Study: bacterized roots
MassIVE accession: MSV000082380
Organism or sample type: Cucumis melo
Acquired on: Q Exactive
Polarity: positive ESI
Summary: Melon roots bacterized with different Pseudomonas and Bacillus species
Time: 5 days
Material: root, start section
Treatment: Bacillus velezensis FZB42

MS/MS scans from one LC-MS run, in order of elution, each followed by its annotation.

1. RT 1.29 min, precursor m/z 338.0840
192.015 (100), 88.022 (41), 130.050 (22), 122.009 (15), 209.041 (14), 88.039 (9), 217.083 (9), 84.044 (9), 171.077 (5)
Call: Likely formula C11H19N3O5S2 ([M+H]+, ion C11H20N3O5S2+). (p = 0.97).
Peak formulas, by exact mass: m/z 84.044 C4H6NO+ | m/z 88.022 C3H6NS+ | m/z 88.039 C3H6NO2+ | m/z 130.050 C5H8NO3+ | m/z 171.077 C7H11N2O3+ | m/z 192.015 C6H10NO2S2+ | m/z 209.041 C6H13N2O2S2+
Possible structures for C11H19N3O5S2 [M+H]+ (probability): CN(C)C(=S)SCC(NC(=O)CCC(N)C(=O)O)C(=O)O (in silico), p=20% | other, p=80%

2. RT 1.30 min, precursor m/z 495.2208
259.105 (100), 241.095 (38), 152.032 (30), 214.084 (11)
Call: Composition C24H32N4NaO6+; not identified further. (p = 0.97).
Peak formulas, by exact mass: m/z 152.032 C5H7NNaO3+ | m/z 214.084 C11H13NNaO2+ | m/z 241.095 C12H14N2NaO2+ | m/z 259.105 C12H16N2NaO3+

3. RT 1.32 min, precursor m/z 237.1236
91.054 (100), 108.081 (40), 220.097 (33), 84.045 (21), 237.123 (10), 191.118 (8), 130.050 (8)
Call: Composition C12H17N2O3+; not identified further. (p = 1.00).
Peak formulas, by exact mass: m/z 84.045 C4H6NO+ | m/z 91.054 C7H7+ | m/z 108.081 C7H10N+ | m/z 130.050 C5H8NO3+ | m/z 191.118 C11H15N2O+ loss of CH2O2 | m/z 220.097 C12H14NO3+ loss of NH3 | m/z 237.123 precursor

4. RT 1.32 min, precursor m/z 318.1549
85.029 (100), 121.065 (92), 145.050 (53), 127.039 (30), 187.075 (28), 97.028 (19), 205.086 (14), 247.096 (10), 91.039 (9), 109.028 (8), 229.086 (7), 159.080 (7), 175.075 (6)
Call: [M+NH4]+ of Salidroside (C14H20O7); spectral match. c1(CCOC2OC(CO)C(O)C(O)C2O)ccc(O)cc1 The isomer 2-[4-(2-hydroxyethyl)phenoxy]-6-(hydroxymethyl)oxane-3,4,5-triol (OCCc1ccc(OC2OC(CO)C(O)C(O)C2O)cc1) fits about as well.
Peak formulas, by exact mass: m/z 85.029 C4H5O2+ | m/z 91.039 C3H7O3+ | m/z 97.028 C5H5O2+ | m/z 109.028 C6H5O2+ | m/z 121.065 C8H9O+ | m/z 127.039 C6H7O3+ | m/z 145.050 C6H9O4+ | m/z 159.080 C11H11O+ | m/z 175.075 C11H11O2+ | m/z 187.075 C12H11O2+ | m/z 205.086 C12H13O3+ | m/z 229.086 C14H13O3+ loss of H11NO4

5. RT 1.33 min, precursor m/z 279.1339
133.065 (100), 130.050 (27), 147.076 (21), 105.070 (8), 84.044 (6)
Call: Likely formula C14H18N2O4 ([M+H]+, ion C14H19N2O4+). (p = 0.97).
Peak formulas, by exact mass: m/z 84.044 C4H6NO+ | m/z 105.070 C8H9+ | m/z 130.050 C5H8NO3+ | m/z 133.065 C9H9O+ | m/z 147.076 C5H11N2O3+
Possible structures for C14H18N2O4 [M+H]+ (probability): NC(=O)CCC(NCC=Cc1ccc(O)cc1)C(=O)O (in silico), p=8% | NC(CCC(=O)NC1CCOc2ccccc21)C(=O)O (in silico), p=5% | other, p=87%
